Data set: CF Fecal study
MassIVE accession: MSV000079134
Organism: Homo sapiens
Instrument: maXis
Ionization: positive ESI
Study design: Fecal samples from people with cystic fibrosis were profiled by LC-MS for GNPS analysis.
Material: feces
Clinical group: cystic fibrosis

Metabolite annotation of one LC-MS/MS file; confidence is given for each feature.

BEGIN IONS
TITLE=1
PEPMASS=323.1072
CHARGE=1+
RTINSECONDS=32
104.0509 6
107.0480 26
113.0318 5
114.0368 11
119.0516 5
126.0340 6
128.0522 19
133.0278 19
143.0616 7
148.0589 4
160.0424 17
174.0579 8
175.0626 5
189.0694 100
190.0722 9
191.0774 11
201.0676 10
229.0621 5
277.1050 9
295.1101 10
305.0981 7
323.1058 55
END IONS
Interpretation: Likely formula C15H18N2O4S ([M+H]+, ion C15H19N2O4S+). (p = 0.95).
Fragment ions: 323.1058: C15H19N2O4S+ precursor; 295.1101: C14H19N2O3S+ (CO lost); 189.0694: C7H13N2O2S+ (C8H6O2 lost); 174.0579: C7H12NO2S+ (C8H7NO2 lost); 160.0424: C6H10NO2S+ (C9H9NO2 lost); 133.0278: C8H5O2+ (C7H14N2O2S lost); 128.0522: C6H10NS+ (C9H9NO4 lost); 119.0516: C5H11OS+; 114.0368: C5H8NS+; 107.0480: C7H7O+

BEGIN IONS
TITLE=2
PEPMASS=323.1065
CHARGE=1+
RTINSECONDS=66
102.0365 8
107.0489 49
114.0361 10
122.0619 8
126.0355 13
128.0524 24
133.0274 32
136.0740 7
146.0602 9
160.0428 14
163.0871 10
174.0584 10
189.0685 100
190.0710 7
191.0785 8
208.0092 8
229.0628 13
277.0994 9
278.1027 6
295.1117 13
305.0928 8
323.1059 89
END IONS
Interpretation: Likely formula C15H18N2O4S ([M+H]+, ion C15H19N2O4S+). (p = 0.94).
Fragment ions: 323.1059: C15H19N2O4S+ precursor; 295.1117: C14H19N2O3S+ (CO lost); 277.0994: C14H17N2O2S+ (CH2O2 lost); 229.0628: C9H13N2O3S+ (C6H6O lost); 189.0685: C7H13N2O2S+ (C8H6O2 lost); 174.0584: C7H12NO2S+ (C8H7NO2 lost); 163.0871: C9H11N2O+ (C6H8O3S lost); 160.0428: C6H10NO2S+ (C9H9NO2 lost); 146.0602: C9H8NO+ (C6H11NO3S lost); 133.0274: C8H5O2+ (C7H14N2O2S lost); 128.0524: C6H10NS+ (C9H9NO4 lost); 114.0361: C5H8NS+; 107.0489: C7H7O+; 102.0365: C4H8NS+

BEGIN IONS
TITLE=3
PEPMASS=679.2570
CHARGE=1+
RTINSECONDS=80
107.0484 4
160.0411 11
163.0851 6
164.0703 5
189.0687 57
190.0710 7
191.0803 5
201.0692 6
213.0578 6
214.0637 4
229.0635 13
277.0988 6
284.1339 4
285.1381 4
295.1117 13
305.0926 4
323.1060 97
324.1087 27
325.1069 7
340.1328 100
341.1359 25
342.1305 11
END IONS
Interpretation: Ion formula C30H43N6O8S2+; adduct and structure open. Likely class: Carboxylic acids and derivatives. (p = 0.90).
Fragment ions: 191.0803: C10H11N2O2+; 164.0703: C9H10NO2+; 107.0484: C7H7O+

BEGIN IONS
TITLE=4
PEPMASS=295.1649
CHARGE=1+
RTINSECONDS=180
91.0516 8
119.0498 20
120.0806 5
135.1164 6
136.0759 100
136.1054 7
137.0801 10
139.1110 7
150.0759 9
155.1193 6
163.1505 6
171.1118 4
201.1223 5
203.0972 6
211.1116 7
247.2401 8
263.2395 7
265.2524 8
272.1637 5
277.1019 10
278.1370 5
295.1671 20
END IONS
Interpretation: Likely formula C15H22N2O4 ([M+H]+, ion C15H23N2O4+). Likely class: Carboxylic acids and derivatives. (p = 0.96).
Fragment ions: 295.1671: C15H23N2O4+ precursor; 278.1370: C15H20NO4+ (NH3 lost); 201.1223: C9H17N2O3+ (C6H6O lost); 171.1118: C8H15N2O2+ (C7H8O2 lost); 150.0759: C5H12NO4+ (C10H11N lost); 139.1110: C9H15O+ (C6H8N2O3 lost); 136.0759: C8H10NO+ (C7H13NO3 lost); 135.1164: C10H15+ (C5H8N2O4 lost); 120.0806: C8H10N+ (C7H13NO4 lost); 119.0498: C8H7O+ (C7H16N2O3 lost)
Ranked candidates for C15H22N2O4 [M+H]+: H-Tyr-Leu-OH, CC(C)CC(NC(=O)C(N)Cc1ccc(O)cc1)C(=O)O (0.13); H-Tyr-Ile-OH, CCC(C)C(NC(=O)C(N)Cc1ccc(O)cc1)C(=O)O (0.05); CCCCC(NC(=O)C(N)Cc1ccc(O)cc1)C(=O)O (0.05); none of these (0.77)

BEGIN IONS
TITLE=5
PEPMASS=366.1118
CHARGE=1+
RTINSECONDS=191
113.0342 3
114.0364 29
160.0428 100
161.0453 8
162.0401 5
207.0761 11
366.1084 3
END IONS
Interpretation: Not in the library, but it fragments like Phenethicillin (CC(Oc1ccccc1)C(=O)NC1C(=O)N2C1SC(C)(C)C2C(=O)O) offset by +0.9952 = +N -CH. Ion C16H20N3O5S+, neutral C16H19N3O5S. The formula is firmer than the structure.
Fragment ions: 366.1084: C16H20N3O5S+ precursor; 207.0761: C10H11N2O3+ (C6H9NO2S lost); 162.0401: C5H8NO5+; 160.0428: C6H10NO2S+; 114.0364: C5H8NS+; 113.0342: C4H5N2O2+

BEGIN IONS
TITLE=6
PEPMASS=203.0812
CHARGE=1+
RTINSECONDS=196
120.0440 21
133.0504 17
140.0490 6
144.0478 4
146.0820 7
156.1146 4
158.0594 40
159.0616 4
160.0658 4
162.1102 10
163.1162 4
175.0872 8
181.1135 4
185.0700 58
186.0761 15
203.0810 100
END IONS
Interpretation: Likely formula C11H10N2O2 ([M+H]+, ion C11H11N2O2+). (p = 0.91).
Fragment ions: 203.0810: C11H11N2O2+ precursor; 185.0700: C11H9N2O+ (H2O lost); 158.0594: C10H8NO+ (CH3NO lost); 140.0490: C10H6N+ (CH5NO2 lost); 120.0440: C7H6NO+ (C4H5NO lost)

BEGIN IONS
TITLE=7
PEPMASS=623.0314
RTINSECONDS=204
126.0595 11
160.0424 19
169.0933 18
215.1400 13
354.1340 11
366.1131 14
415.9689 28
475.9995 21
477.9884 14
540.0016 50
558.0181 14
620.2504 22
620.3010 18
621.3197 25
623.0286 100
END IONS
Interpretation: No confident match or formula.

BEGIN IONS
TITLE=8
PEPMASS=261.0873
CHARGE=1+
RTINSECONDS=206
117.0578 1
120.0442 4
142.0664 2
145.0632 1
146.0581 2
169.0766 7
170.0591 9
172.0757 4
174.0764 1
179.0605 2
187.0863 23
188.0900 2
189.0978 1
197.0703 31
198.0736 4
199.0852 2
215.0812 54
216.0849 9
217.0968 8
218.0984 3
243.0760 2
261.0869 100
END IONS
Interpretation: Likely formula C13H12N2O4 ([M+H]+, ion C13H13N2O4+). (p = 0.92).
Fragment ions: 261.0869: C13H13N2O4+ precursor; 243.0760: C13H11N2O3+ (H2O lost); 217.0968: C12H13N2O2+ (CO2 lost); 215.0812: C12H11N2O2+ (CH2O2 lost); 197.0703: C12H9N2O+ (CH2O2 + H2O lost); 187.0863: C11H11N2O+ (C2H2O3 lost); 179.0605: C12H7N2+ (CH6O4 lost); 172.0757: C11H10NO+ (C2H3NO3 lost); 170.0591: C11H8NO+ (C2H5NO3 lost); 169.0766: C11H9N2+ (C2H4O4 lost); 120.0442: C7H6NO+ (C6H7NO3 lost)
Ranked candidates for C13H12N2O4 [M+H]+: O=C(O)C1CC2=C3CC=CC=C3N=C2C(C(=O)O)N1 (0.12); 2-[(2-oxo-1H-quinoline-4-carbonyl)amino]propanoic acid, CC(NC(=O)c1cc(=O)[nH]c2ccccc12)C(=O)O (0.06); O=C(O)C1CCC2C(=O)Nc3ccccc3C(=O)N12 (in silico) (0.06); none of these (0.76)

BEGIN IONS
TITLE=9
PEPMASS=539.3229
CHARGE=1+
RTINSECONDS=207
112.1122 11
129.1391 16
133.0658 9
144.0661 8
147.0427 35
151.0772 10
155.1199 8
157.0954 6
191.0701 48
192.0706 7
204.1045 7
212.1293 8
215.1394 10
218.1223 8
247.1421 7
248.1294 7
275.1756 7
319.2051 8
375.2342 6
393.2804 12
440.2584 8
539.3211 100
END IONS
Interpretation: Likely formula C30H42N4O5 ([M+H]+, ion C30H43N4O5+). (p = 0.93).
Fragment ions: 539.3211: C30H43N4O5+ precursor; 440.2584: C28H32N4O+•; 319.2051: C23H27O+; 275.1756: C16H23N2O2+; 248.1294: C17H16N2+•; 215.1394: C10H19N2O3+; 212.1293: C14H16N2+•; 191.0701: C11H11O3+; 147.0427: C7H5N3O+•; 144.0661: C6H10NO3+; 129.1391: C7H17N2+; 112.1122: C7H14N+
Ranked candidates for C30H42N4O5 [M+H]+: COc1ccc(C=CC(=O)N2CCCCNCCCNC(c3ccc(O)cc3)CC(=O)NCCC2)cc1OC (in silico) (0.13); none of these (0.87)

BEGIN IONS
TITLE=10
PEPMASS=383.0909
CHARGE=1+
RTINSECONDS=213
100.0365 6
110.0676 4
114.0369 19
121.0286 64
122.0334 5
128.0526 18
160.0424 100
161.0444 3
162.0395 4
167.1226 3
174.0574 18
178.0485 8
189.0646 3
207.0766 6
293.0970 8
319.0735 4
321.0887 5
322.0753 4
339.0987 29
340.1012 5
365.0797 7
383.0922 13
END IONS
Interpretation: Likely formula C16H18N2O7S ([M+H]+, ion C16H19N2O7S+). Likely class: Carboxylic acids and derivatives. (p = 0.96).
Fragment ions: 383.0922: C16H19N2O7S+ precursor; 365.0797: C16H17N2O6S+ (H2O lost); 339.0987: C15H19N2O5S+ (CO2 lost); 322.0753: C15H16NO5S+ (CH3NO2 lost); 321.0887: C15H17N2O4S+ (CH2O3 lost); 319.0735: C15H15N2O4S+ (CH2O2 + H2O lost); 207.0766: C10H11N2O3+ (C6H8O4S lost); 178.0485: C9H8NO3+; 174.0574: C7H12NO2S+; 162.0395: C5H8NO5+; 160.0424: C6H10NO2S+; 128.0526: C6H10NS+; 121.0286: C7H5O2+; 114.0369: C5H8NS+
Ranked candidates for C16H18N2O7S [M+H]+: CC1(C)SC(C(NC(=O)C(=O)c2ccc(O)cc2)C(=O)O)NC1C(=O)O (in silico) (0.22); none of these (0.78)

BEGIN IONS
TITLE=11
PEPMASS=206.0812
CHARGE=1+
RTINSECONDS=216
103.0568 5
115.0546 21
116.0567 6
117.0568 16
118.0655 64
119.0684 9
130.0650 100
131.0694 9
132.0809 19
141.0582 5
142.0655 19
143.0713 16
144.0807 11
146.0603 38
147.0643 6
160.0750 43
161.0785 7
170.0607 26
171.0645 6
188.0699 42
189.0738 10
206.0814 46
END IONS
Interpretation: Level 2: Indolelactic acid | C11H11NO3 | [M+H]+ | c1cccc2c(CC(O)C(=O)O)c[nH]c12.
Fragment ions: 206.0814: C11H12NO3+ precursor; 188.0699: C11H10NO2+ (H2O lost); 170.0607: C11H8NO+ (2 H2O lost); 160.0750: C10H10NO+ (CH2O2 lost); 146.0603: C9H8NO+ (C2H4O2 lost); 144.0807: C10H10N+ (CH2O3 lost); 142.0655: C10H8N+ (CH2O2 + H2O lost); 132.0809: C9H10N+ (*Cc1c[nH]c2ccccc12); 130.0650: C9H8N+ indolylmethyl (quinolinium); 118.0655: C8H8N+ (*c1c[nH]c2ccccc12); 117.0568: C8H7N+•; 115.0546: C9H7+ (C2H5NO3 lost)

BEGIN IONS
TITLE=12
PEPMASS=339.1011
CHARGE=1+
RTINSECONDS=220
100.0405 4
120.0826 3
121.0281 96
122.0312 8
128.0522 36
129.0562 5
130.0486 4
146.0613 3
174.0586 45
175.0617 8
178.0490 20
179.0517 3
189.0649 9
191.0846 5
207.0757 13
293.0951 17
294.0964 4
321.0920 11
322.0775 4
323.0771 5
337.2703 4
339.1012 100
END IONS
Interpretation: Likely formula C15H18N2O5S ([M+H]+, ion C15H19N2O5S+). (p = 0.93).
Fragment ions: 339.1012: C15H19N2O5S+ precursor; 293.0951: C14H17N2O3S+ (CH2O2 lost); 207.0757: C10H11N2O3+ (C5H8O2S lost); 191.0846: C7H15N2O2S+ (C8H4O3 lost); 189.0649: C10H9N2O2+ (C5H10O3S lost); 178.0490: C9H8NO3+ (C6H11NO2S lost); 174.0586: C7H12NO2S+ (C8H7NO3 lost); 128.0522: C6H10NS+; 121.0281: C7H5O2+
Ranked candidates for C15H18N2O5S [M+H]+: CC1(C)SC(CNC(=O)C(=O)c2ccc(O)cc2)NC1C(=O)O (in silico) (0.12); CC1(C)SC(C(C=O)NC(=O)c2ccccc2O)NC1C(=O)O (in silico) (0.04); none of these (0.84)

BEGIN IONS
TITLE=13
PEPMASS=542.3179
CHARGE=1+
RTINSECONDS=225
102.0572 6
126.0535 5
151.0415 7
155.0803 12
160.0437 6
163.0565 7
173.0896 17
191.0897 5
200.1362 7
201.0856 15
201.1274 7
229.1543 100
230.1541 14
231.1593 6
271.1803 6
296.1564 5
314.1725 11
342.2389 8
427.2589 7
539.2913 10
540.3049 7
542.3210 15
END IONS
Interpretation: Likely formula C25H43N5O8 ([M+H]+, ion C25H44N5O8+). Likely class: Polypeptides. (p = 0.92).
Fragment ions: 542.3210: C25H44N5O8+ precursor; 342.2389: C17H32N3O4+; 314.1725: C16H26O6+•; 296.1564: C9H22N5O6+; 271.1803: C17H23N2O+; 230.1541: C15H20NO+; 229.1543: C11H21N2O3+; 201.1274: C14H17O+; 201.0856: C8H13N2O4+; 155.0803: C7H11N2O2+

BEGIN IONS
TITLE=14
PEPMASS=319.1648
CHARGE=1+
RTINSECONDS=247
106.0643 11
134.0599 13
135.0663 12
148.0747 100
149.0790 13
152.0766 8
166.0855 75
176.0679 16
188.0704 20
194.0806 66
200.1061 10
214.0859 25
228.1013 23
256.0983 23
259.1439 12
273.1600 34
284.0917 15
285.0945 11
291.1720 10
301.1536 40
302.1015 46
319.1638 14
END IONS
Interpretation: Likely formula C17H22N2O4 ([M+H]+, ion C17H23N2O4+). (p = 0.80).
Fragment ions: 319.1638: C17H23N2O4+ precursor; 301.1536: C17H21N2O3+ (H2O lost); 273.1600: C16H21N2O2+ (CH2O2 lost); 259.1439: C15H19N2O2+ (C2H4O2 lost); 228.1013: C14H14NO2+ (C3H9NO2 lost); 214.0859: C13H12NO2+ (C4H11NO2 lost); 200.1061: C13H14NO+ (C4H9NO3 lost); 194.0806: C10H12NO3+ (C7H11NO lost); 188.0704: C11H10NO2+ (C6H13NO2 lost); 166.0855: C9H12NO2+ (C8H11NO2 lost); 148.0747: C9H10NO+ (C8H13NO3 lost); 134.0599: C8H8NO+ (C9H15NO3 lost); 106.0643: C7H8N+

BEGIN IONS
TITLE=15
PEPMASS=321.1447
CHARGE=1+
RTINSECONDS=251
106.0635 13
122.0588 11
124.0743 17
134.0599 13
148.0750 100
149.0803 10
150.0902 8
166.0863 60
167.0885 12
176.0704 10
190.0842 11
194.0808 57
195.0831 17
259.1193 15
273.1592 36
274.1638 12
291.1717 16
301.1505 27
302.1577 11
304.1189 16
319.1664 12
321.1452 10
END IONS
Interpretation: Ion formula C16H21N2O5+; adduct and structure open. (p = 0.92).
Fragment ions: 321.1452: C16H21N2O5+ precursor; 304.1189: C16H18NO5+ (NH3 lost); 259.1193: C15H17NO3+•; 194.0808: C10H12NO3+ (C6H9NO2 lost); 176.0704: C10H10NO2+ (C6H11NO3 lost); 166.0863: C9H12NO2+ (C7H9NO3 lost); 150.0902: C9H12NO+ (C7H9NO4 lost); 148.0750: C9H10NO+ (C7H11NO4 lost); 134.0599: C8H8NO+ (C8H13NO4 lost)

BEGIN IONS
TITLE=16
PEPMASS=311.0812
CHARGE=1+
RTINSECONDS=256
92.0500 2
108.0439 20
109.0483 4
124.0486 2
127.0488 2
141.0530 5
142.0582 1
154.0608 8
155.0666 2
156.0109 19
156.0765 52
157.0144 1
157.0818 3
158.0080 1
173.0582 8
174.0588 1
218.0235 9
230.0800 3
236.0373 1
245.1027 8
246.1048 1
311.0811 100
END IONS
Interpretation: Ion formula C12H15N4O4S+; adduct and structure open. Likely class: Benzene and substituted derivatives. (p = 1.00).
Fragment ions: 311.0811: C12H15N4O4S+ precursor; 245.1027: C12H13N4O2+ (H2O2S lost); 218.0235: C6H8N3O4S+ (C6H7N lost); 173.0582: C9H7N3O+•; 156.0765: C6H10N3O2+ (C6H5NO2S lost); 156.0109: C6H6NO2S+ (C6H9N3O2 lost); 154.0608: C6H8N3O2+ (C6H7NO2S lost); 108.0439: C6H6NO+

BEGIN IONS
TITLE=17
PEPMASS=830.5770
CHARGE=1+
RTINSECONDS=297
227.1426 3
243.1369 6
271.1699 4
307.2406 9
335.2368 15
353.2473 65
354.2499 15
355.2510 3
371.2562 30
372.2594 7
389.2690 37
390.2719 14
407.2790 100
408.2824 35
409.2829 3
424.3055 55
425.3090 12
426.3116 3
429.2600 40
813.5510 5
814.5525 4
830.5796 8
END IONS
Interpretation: Ion formula C48H80NO10+; adduct and structure open. Another ion of the same compound would help confirm this. (p = 0.95).
Fragment ions: 830.5796: C48H80NO10+ precursor; 813.5510: C48H77O10+ (NH3 lost); 424.3055: C24H42NO5+; 407.2790: C24H39O5+; 389.2690: C24H37O4+; 371.2562: C24H35O3+; 353.2473: C24H33O2+; 335.2368: C24H31O+; 307.2406: C23H31+; 243.1369: C16H19O2+

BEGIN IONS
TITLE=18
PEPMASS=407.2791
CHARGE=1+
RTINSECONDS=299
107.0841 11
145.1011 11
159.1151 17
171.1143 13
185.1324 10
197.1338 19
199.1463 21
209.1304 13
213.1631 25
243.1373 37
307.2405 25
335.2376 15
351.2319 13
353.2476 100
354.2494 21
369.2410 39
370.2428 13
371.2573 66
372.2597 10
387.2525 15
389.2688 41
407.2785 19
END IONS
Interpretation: [M+H]+ of C24H38O5. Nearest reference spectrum 3-alpha-7-beta-12-keto, C(CC(=O)O)C(C)C1CCC2C3C(O)CC4CC(O)CCC4(C)C3CC(=O)C12C; the fit is partial, so an isomer is as likely. Belongs to Lipids and lipid-like molecules > Steroids and steroid derivatives. Co-elutes with 17, which gives this ion as a fragment: possibly formed in the source.
Fragment ions: 407.2785: C24H39O5+ precursor; 389.2688: C24H37O4+ (H2O lost); 371.2573: C24H35O3+ (2 H2O lost); 353.2476: C24H33O2+ (3 H2O lost); 335.2376: C24H31O+ (H8O4 lost); 307.2405: C23H31+ (CH8O5 lost); 213.1631: C16H21+ (C8H18O5 lost); 185.1324: C14H17+; 145.1011: C11H13+

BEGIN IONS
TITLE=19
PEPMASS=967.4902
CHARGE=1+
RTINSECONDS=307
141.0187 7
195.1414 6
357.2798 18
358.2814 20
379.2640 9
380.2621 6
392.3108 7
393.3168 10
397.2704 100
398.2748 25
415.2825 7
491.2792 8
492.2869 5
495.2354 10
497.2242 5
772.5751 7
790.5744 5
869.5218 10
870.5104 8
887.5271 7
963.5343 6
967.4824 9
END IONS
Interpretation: Ion formula C48H80NaO14S2+; adduct and structure open. Likely class: Steroids and steroid derivatives. (p = 1.00).
Fragment ions: 967.4824: C48H80NaO14S2+ precursor; 887.5271: C48H80NaO11S+ (SO3 lost); 869.5218: C48H78NaO10S+ (H2O4S lost); 397.2704: C24H38NaO3+; 141.0187: C6H5O4+

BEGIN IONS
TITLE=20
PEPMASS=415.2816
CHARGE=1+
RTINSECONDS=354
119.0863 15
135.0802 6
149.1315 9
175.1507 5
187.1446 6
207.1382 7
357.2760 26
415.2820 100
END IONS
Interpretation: Ion formula C24H40NaO4+; adduct and structure open. Likely class: Steroids and steroid derivatives. Possibly formed in the source. (p = 1.00).
Fragment ions: 415.2820: C24H40NaO4+ precursor; 357.2760: C22H38NaO2+ (C2H2O2 lost); 207.1382: C13H19O2+; 149.1315: C11H17+; 135.0802: C9H11O+

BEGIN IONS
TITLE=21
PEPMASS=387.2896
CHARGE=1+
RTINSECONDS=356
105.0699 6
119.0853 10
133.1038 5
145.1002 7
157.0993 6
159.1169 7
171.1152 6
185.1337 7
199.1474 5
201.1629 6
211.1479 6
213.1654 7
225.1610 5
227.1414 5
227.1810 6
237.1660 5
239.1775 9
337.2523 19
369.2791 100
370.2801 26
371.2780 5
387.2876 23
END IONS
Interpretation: Ion formula C25H39O3+; adduct and structure open. (p = 1.00).
Fragment ions: 387.2876: C25H39O3+ precursor; 369.2791: C25H37O2+ (H2O lost); 337.2523: C24H33O+ (CH6O2 lost); 227.1414: C16H19O+ (C9H20O2 lost); 211.1479: C16H19+ (C9H20O3 lost); 201.1629: C15H21+ (C10H18O3 lost); 199.1474: C15H19+ (C10H20O3 lost); 159.1169: C12H15+; 145.1002: C11H13+; 119.0853: C9H11+; 105.0699: C8H9+

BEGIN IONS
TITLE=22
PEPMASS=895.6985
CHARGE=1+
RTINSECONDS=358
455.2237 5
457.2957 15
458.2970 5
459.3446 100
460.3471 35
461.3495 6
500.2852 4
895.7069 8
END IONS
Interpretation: Ion formula C54H96NaO8+; adduct and structure open. Likely class: Steroids and steroid derivatives. (p = 1.00).
Fragment ions: 895.7069: C54H96NaO8+ precursor; 457.2957: C28H41O5+

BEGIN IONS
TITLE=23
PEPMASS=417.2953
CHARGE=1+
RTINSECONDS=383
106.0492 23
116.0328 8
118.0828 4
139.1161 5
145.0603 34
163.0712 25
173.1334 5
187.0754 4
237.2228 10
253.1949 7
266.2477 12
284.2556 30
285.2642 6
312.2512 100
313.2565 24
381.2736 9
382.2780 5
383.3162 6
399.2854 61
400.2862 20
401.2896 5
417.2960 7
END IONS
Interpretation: Likely formula C21H40N2O6 ([M+H]+, ion C21H41N2O6+). Likely class: Carboxylic acids and derivatives. (p = 0.98).
Fragment ions: 417.2960: C21H41N2O6+ precursor; 399.2854: C21H39N2O5+ (H2O lost); 381.2736: C21H37N2O4+ (2 H2O lost); 312.2512: C18H34NO3+ (C3H7NO3 lost); 266.2477: C17H32NO+ (C4H9NO5 lost); 253.1949: C19H25+ (C2H16N2O6 lost); 187.0754: C12H11O2+; 163.0712: C5H11N2O4+; 145.0603: C5H9N2O3+; 106.0492: C3H8NO3+
Ranked candidates for C21H40N2O6 [M+H]+: CCCCCCCCCCCCCC(O)CC(=O)NCC(=O)NC(CO)C(=O)O (in silico) (0.20); CC(C)CCCCCCCCCCC(O)CC(=O)NCC(=O)NC(CO)C(=O)O (in silico) (0.04); none of these (0.76)

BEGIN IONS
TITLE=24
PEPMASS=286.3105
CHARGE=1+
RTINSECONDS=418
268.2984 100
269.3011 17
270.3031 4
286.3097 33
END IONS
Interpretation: Likely formula C18H39NO ([M+H]+, ion C18H40NO+). (p = 0.99).
Fragment ions: 286.3097: C18H40NO+ precursor; 268.2984: C18H38N+ (H2O lost)

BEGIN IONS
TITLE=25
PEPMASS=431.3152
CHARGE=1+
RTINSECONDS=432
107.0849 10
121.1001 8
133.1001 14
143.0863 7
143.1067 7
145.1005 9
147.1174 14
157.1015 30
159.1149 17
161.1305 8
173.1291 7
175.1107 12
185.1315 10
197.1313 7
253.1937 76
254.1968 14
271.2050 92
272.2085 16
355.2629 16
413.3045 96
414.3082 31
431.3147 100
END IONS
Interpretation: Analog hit: diosgenin | CC1CCC2(OC1)OC1CC3C4CC=C5CC(O)CCC5(C)C4CCC3(C)C1C2C | [M+H]+ | delta +15.9949 | +O. Formula C27H42O4, [M+H]+. The formula is firmer than the structure.
Fragment ions: 431.3147: C27H43O4+ precursor; 271.2050: C19H27O+ (C8H16O3 lost); 253.1937: C19H25+ (C8H18O4 lost); 197.1313: C15H17+; 185.1315: C14H17+; 175.1107: C12H15O+; 157.1015: C12H13+; 147.1174: C11H15+; 145.1005: C11H13+; 133.1001: C10H13+; 121.1001: C9H13+; 107.0849: C8H11+
